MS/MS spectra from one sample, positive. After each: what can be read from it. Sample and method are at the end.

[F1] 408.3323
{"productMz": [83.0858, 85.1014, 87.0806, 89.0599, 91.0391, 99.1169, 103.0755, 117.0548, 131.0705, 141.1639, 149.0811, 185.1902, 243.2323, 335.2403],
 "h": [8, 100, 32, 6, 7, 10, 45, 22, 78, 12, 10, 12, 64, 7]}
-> Main product ions: 243.2323 C15H31O2+, 131.0705 C6H11O3+, 103.0755 C5H11O2+, 85.1014 C6H13+. Ion C21H46NO6+, likely [M+NH4]+ of C21H42O6; structure open. tR 11.2 min.

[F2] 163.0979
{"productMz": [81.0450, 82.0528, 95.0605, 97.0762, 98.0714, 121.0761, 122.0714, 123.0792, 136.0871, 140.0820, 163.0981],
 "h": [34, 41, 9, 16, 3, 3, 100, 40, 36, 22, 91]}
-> Ion formula C8H11N4+; adduct and structure open. tR 11.3 min.

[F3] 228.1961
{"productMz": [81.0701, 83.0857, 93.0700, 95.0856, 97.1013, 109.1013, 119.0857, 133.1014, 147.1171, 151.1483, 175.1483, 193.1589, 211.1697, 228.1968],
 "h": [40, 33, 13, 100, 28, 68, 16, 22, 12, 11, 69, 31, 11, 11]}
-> Ion formula C13H26NO2+; adduct and structure open. Class: Fatty Acyls. tR 11.3 min.

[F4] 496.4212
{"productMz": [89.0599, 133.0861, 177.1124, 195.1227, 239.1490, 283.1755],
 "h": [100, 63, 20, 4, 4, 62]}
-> Ion C26H58NO7+, likely [M+NH4]+ of C26H54O7; structure open. Class: Organooxygen compounds. tR 11.3 min.
Candidates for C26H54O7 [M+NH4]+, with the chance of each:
  3,6,9,12,15,18-Hexaoxadotriacontan-1-ol, CCCCCCCCCCCCCCOCCOCCOCCOCCOCCOCCO: 30%
  CCCCCCCCCCCCC(C)OCCOCCOCCOCCOCCOCCO (in silico): 7%
  something else: 63%

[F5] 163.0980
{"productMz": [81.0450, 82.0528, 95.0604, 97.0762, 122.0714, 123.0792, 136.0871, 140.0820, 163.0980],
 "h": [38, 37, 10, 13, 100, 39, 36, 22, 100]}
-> Main product ions: 136.0871 C7H10N3+, 122.0714 C6H8N3+, 97.0762 C5H9N2+, 95.0604 C5H7N2+, 81.0450 C4H5N2+. Ion formula C8H11N4+; adduct and structure open. tR 11.4 min.

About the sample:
Source given for the study: environmental samples
MS platform: Q Exactive
Study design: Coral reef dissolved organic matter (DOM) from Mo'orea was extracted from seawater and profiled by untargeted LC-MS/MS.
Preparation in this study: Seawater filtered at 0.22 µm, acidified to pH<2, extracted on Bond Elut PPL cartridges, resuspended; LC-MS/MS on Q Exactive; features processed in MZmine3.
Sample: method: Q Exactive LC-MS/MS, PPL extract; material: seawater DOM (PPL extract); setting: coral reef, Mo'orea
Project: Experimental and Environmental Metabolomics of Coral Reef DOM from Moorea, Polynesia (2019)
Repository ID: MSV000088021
